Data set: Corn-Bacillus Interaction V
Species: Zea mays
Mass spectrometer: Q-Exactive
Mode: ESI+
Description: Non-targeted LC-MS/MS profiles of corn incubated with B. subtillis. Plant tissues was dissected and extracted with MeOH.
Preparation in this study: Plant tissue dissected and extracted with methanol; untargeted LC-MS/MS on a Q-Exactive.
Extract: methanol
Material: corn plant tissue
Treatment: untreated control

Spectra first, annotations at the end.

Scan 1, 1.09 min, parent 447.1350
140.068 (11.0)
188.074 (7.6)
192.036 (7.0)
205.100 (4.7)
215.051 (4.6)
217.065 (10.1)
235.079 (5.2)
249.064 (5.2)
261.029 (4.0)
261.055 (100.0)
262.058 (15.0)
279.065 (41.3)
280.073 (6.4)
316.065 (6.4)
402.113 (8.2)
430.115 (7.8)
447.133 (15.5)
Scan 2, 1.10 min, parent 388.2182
85.029 (8.1) "C4H5O2+"
86.097 (4.4)
89.060 (29.5) "C4H9O2+"
103.075 (60.8) "C5H11O2+"
133.086 (20.2) "C6H13O3+"
147.102 (10.3) "C7H15O3+"
163.039 (8.5) "C9H7O3+"
165.115 (4.2)
177.115 (4.2)
209.139 (100.0) "C9H21O5+"
210.142 (10.7)
Scan 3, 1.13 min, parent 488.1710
76.022 (52.7) "C2H6NS+"
84.045 (4.1) "C4H6NO+"
116.017 (4.2) "C4H6NOS+"
119.050 (11.9)
130.052 (9.5)
137.060 (93.2) "C8H9O2+"
138.065 (10.5)
144.013 (9.1) "CH6NO7+"
151.076 (51.1) "C9H11O2+"
162.022 (64.7) "C5H8NO3S+"
179.049 (100.0)
180.054 (8.9)
181.086 (89.7) "C10H13O3+"
182.092 (11.1)
233.059 (31.1)
308.058 (4.4) "C14H14NO5S+"
308.090 (92.6)
309.093 (13.1)
Scan 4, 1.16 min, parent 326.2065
85.029 (12.1) "C4H5O2+"
86.097 (18.7) "C5H12N+"
97.029 (4.2) "C5H5O2+"
98.061 (5.9) "C5H8NO+"
105.019 (8.7) "C3H5O4+"
116.071 (22.6) "C5H10NO2+"
126.056 (5.1)
127.039 (7.7) "C6H7O3+"
145.051 (5.1)
164.036 (11.3)
183.149 (42.8) "C10H19N2O+"
184.155 (5.5)
211.144 (46.7) "C11H19N2O2+"
212.148 (8.1)
213.124 (100.0) "C10H17N2O3+"
214.127 (15.9)
282.142 (17.6)
Scan 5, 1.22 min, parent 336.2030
115.088 (4.2)
116.070 (7.4) "C5H10NO2+"
120.081 (73.2) "C8H10N+"
121.084 (7.1)
130.086 (22.9) "C6H12NO2+"
136.078 (5.3)
146.060 (7.7) "C9H8NO+"
172.108 (39.2) "C7H14N3O2+"
189.137 (3.6)
190.097 (30.1) "C10H12N3O+"
287.155 (4.0)
319.175 (8.7) "C16H23N4O3+ (NH3 lost)"
336.203 (100.0) "C16H26N5O3+ precursor"
Scan 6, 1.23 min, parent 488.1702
76.022 (44.8) "C2H6NS+"
84.045 (6.4) "C4H6NO+"
91.054 (5.1) "C7H7+"
116.017 (7.1) "C4H6NOS+"
119.049 (14.3) "C8H7O+"
130.050 (9.3) "C5H8NO3+"
131.051 (4.2)
137.060 (91.9) "C8H9O2+"
138.063 (8.4)
144.011 (10.7) "C5H6NO2S+"
151.075 (53.7) "C9H11O2+"
152.079 (5.4)
162.022 (58.0) "C5H8NO3S+"
163.027 (4.3)
179.049 (100.0)
180.053 (6.4)
181.086 (86.3) "C10H13O3+"
182.089 (11.0)
233.059 (27.4)
245.063 (4.5)
290.085 (4.3) "C15H16NO3S+"
308.091 (88.8)
309.093 (12.4)
Scan 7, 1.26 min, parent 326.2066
85.029 (6.9) "C4H5O2+"
86.097 (15.2) "C5H12N+"
98.061 (6.8) "C5H8NO+"
116.071 (17.9) "C5H10NO2+"
164.034 (20.2) "C8H6NO3+"
183.149 (37.3) "C10H19N2O+"
184.154 (5.0)
211.144 (41.2) "C11H19N2O2+"
212.150 (5.0)
213.123 (100.0) "C10H17N2O3+"
214.127 (13.5)
282.142 (8.9)
Scan 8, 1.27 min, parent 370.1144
85.029 (15.4) "C4H5O2+"
124.088 (7.5)
127.040 (4.4)
162.055 (100.0) "C9H8NO2+"
163.058 (8.3)
174.055 (22.1) "C10H8NO2+"
190.050 (30.0) "C10H8NO3+"
208.060 (48.0) "C10H10NO4+"
209.067 (6.4)
308.159 (8.5)
Scan 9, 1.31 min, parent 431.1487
84.045 (13.4) "C4H6NO+"
86.097 (18.9) "C5H12N+"
119.049 (12.0) "C8H7O+"
122.027 (69.7) "C3H8NO2S+"
130.050 (27.1) "C5H8NO3+"
137.060 (88.3) "C8H9O2+"
138.063 (8.6)
140.068 (22.5)
151.076 (51.9) "C9H11O2+"
152.081 (5.9)
181.086 (86.8) "C10H13O3+"
182.090 (10.6)
188.038 (11.7) "C7H10NO3S+"
217.158 (8.0) "C15H21O+"
234.043 (11.5) "C8H12NO5S+"
251.046 (5.0)
251.070 (100.0)
252.072 (11.8)
253.071 (4.4) "C12H13O6+"
Scan 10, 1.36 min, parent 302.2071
86.097 (100.0) "C5H12N+"
87.101 (5.1)
104.071 (6.4) "C4H10NO2+"
171.149 (59.4) "C9H19N2O+"
172.153 (8.0)
185.165 (45.4) "C10H21N2O+"
186.170 (5.1)
189.123 (12.7) "C8H17N2O3+"
199.144 (24.3) "C10H19N2O2+"
199.180 (17.1) "C11H23N2O+"
203.139 (7.7) "C9H19N2O3+ (C5H9NO lost)"
213.160 (16.1) "C11H21N2O2+ (C3H7NO2 lost)"
Scan 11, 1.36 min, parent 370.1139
85.029 (12.7) "C4H5O2+"
162.055 (100.0) "C9H8NO2+"
163.059 (11.3)
190.050 (33.5) "C10H8NO3+"
191.053 (4.7)
204.066 (4.8) "C11H10NO3+"
208.061 (42.4) "C10H10NO4+"
209.064 (6.0)
Scan 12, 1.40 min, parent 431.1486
84.045 (10.6) "C4H6NO+"
86.097 (4.6) "C5H12N+"
119.051 (11.7)
122.027 (60.2) "C3H8NO2S+"
130.050 (17.1) "C5H8NO3+"
137.060 (79.2) "C8H9O2+"
140.068 (20.6)
151.075 (44.8) "C9H11O2+"
162.056 (6.8) "C9H8NO2+"
181.086 (80.4) "C10H13O3+"
182.091 (8.8)
188.040 (5.2) "C3H10NO8+"
234.047 (11.5) "C11H10N2O2S+•"
251.070 (100.0)
252.076 (12.7)
260.006 (4.5)
284.003 (20.1)
288.001 (7.5)
312.002 (9.7)
330.014 (15.0)
338.017 (4.4)
Scan 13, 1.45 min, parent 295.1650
85.029 (8.4)
86.097 (14.7) "C5H12N+"
91.054 (4.9) "C7H7+"
119.049 (5.0) "C8H7O+"
136.076 (100.0) "C8H10NO+"
137.079 (10.8)
232.928 (9.3)
250.939 (6.3)
295.166 (5.4) "C15H23N2O4+ precursor"
Scan 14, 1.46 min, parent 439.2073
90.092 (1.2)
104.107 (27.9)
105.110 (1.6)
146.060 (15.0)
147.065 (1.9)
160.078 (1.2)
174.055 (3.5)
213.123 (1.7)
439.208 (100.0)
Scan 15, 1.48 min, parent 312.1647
85.029 (100.0) "C4H5O2+"
86.032 (5.2)
87.081 (22.0) "C5H11O+"
91.039 (7.4) "C3H7O3+"
97.029 (25.1) "C5H5O2+"
99.044 (4.8) "C5H7O2+"
109.029 (7.8) "C6H5O2+"
127.039 (36.8) "C6H7O3+"
133.086 (5.4) "C6H13O3+"
145.050 (55.5) "C6H9O4+"
146.053 (4.6)
163.060 (6.8) "C6H11O5+"
Scan 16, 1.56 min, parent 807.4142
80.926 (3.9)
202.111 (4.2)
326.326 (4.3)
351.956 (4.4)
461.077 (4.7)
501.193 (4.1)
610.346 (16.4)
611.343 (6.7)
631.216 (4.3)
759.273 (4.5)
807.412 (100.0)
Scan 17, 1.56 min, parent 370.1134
85.029 (13.3) "C4H5O2+"
97.029 (4.1) "C5H5O2+"
124.088 (4.6)
127.040 (4.0)
144.067 (4.2)
161.092 (8.4)
162.055 (100.0) "C9H8NO2+"
163.039 (7.7) "C9H7O3+"
163.059 (11.5)
190.050 (35.9) "C10H8NO3+"
191.056 (4.5)
208.061 (43.5) "C10H10NO4+"
209.067 (5.2)
258.145 (16.4)
Scan 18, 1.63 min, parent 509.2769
84.081 (8.8) "C5H10N+"
112.112 (38.3) "C7H14N+"
113.117 (3.2)
129.139 (49.4) "C7H17N2+"
155.120 (3.3)
216.116 (3.1)
307.059 (9.2)
363.173 (3.0)
364.118 (34.7) "C21H18NO5+"
365.121 (8.2)
435.191 (16.3) "C25H27N2O5+ (C3H10N2 lost)"
436.203 (5.2)
492.250 (8.7) "C28H34N3O5+ (NH3 lost)"
493.261 (3.5)
509.276 (100.0) "C28H37N4O5+ precursor"

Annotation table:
1 (447.1350): Not annotated.
2 (388.2182): Ion C15H34NO10+, likely [M+NH4]+ of C15H30O10; structure open. Likely class: Organooxygen compounds.
Chance of each structure for C15H30O10 [M+NH4]+: COCCOCCOCCOCCOC1OC(CO)C(O)C(O)C1O (in silico): 0.22; something else: 0.78
3 (488.1710): Ion C20H30N3O9S+, likely [M+H]+ of C20H29N3O9S; structure open. Likely class: Carboxylic acids and derivatives.
Chance of each structure for C20H29N3O9S [M+H]+: COc1cc(C(CCO)SCC(NC(=O)CCC(N)C(=O)O)C(=O)NCC(=O)O)ccc1O (in silico): 0.18; COc1cc(CC(CO)SCC(NC(=O)CCC(N)C(=O)O)C(=O)NCC(=O)O)ccc1O: 0.06; something else: 0.76
4 (326.2065): Ion C16H28N3O4+, likely [M+H]+ of C16H27N3O4; structure open.
Chance of each structure for C16H27N3O4 [M+H]+: Ile-Pro-Pro, CCC(C)C(N)C(=O)N1CCCC1C(=O)N1CCCC1C(=O)O: 0.24; Leu-Pro-Pro, CC(C)CC(N)C(=O)N1CCCC1C(=O)N1CCCC1C(=O)O: 0.21; something else: 0.55
5 (336.2030): Ion C16H26N5O3+, likely [M+H]+ of C16H25N5O3; structure open. Likely class: Carboxylic acids and derivatives.
Chance of each structure for C16H25N5O3 [M+H]+: COC(=O)C(CCCNC(=N)N)NC(=O)C(N)Cc1ccccc1 (in silico): 0.09; N=C(N)NCCCCC(NC(=O)C(N)Cc1ccccc1)C(=O)O (in silico): 0.04; something else: 0.87
6 (488.1702): Ion C20H30N3O9S+, likely [M+H]+ of C20H29N3O9S; structure open.
Chance of each structure for C20H29N3O9S [M+H]+: COc1cc(C(CCO)SCC(NC(=O)CCC(N)C(=O)O)C(=O)NCC(=O)O)ccc1O (in silico): 0.18; COc1cc(CC(CO)SCC(NC(=O)CCC(N)C(=O)O)C(=O)NCC(=O)O)ccc1O: 0.06; something else: 0.76
7 (326.2066): Ion C16H28N3O4+, likely [M+H]+ of C16H27N3O4; structure open. Likely class: Polypeptides.
Chance of each structure for C16H27N3O4 [M+H]+: Ile-Pro-Pro, CCC(C)C(N)C(=O)N1CCCC1C(=O)N1CCCC1C(=O)O: 0.24; Leu-Pro-Pro, CC(C)CC(N)C(=O)N1CCCC1C(=O)N1CCCC1C(=O)O: 0.21; something else: 0.55
8 (370.1144): Ion C16H20NO9+, likely [M+H]+ of C16H19NO9; structure open.
Chance of each structure for C16H19NO9 [M+H]+: 7-hydroxy-2-oxindole-3-acetic acid beta-glucoside, O=C(O)CC1C(=O)Nc2c(OC3OC(CO)C(O)C(O)C3O)cccc21: 0.15; something else: 0.85
9 (431.1487): Ion C18H27N2O8S+, likely [M+H]+ of C18H26N2O8S; structure open. Likely class: Carboxylic acids and derivatives.
Chance of each structure for C18H26N2O8S [M+H]+: COc1cc(C(CCO)SCC(NC(=O)CCC(N)C(=O)O)C(=O)O)ccc1O (in silico): 0.11; something else: 0.89
10 (302.2071): Ion C14H28N3O4+, likely [M+H]+ of C14H27N3O4; structure open. Likely class: Polypeptides.
11 (370.1139): Ion C16H20NO9+, likely [M+H]+ of C16H19NO9; structure open. Likely class: Indoles and derivatives.
Chance of each structure for C16H19NO9 [M+H]+: 7-hydroxy-2-oxindole-3-acetic acid beta-glucoside, O=C(O)CC1C(=O)Nc2c(OC3OC(CO)C(O)C(O)C3O)cccc21: 0.15; something else: 0.85
12 (431.1486): Ion C18H27N2O8S+, likely [M+H]+ of C18H26N2O8S; structure open. Likely class: Carboxylic acids and derivatives.
Chance of each structure for C18H26N2O8S [M+H]+: COc1cc(C(CCO)SCC(NC(=O)CCC(N)C(=O)O)C(=O)O)ccc1O (in silico): 0.11; something else: 0.89
13 (295.1650): C15H22N2O4, seen as [M+H]+. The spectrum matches H-Tyr-Leu-OH, C(c1ccc(O)cc1)C(N)C(=O)NC(CC(C)C)C(=O)O (MSI level 2). Alternative with the same formula: H-Tyr-Ile-OH (CCC(C)C(NC(=O)C(N)Cc1ccc(O)cc1)C(=O)O). Class: Organic acids and derivatives / Carboxylic acids and derivatives.
14 (439.2073): No confident match or formula.
15 (312.1647): Ion C12H26NO8+, likely [M+NH4]+ of C12H22O8; structure open.
16 (807.4142): Not annotated.
17 (370.1134): Ion C16H20NO9+, likely [M+H]+ of C16H19NO9; structure open.
18 (509.2769): Ion C28H37N4O5+, likely [M+H]+ of C28H36N4O5; structure open.
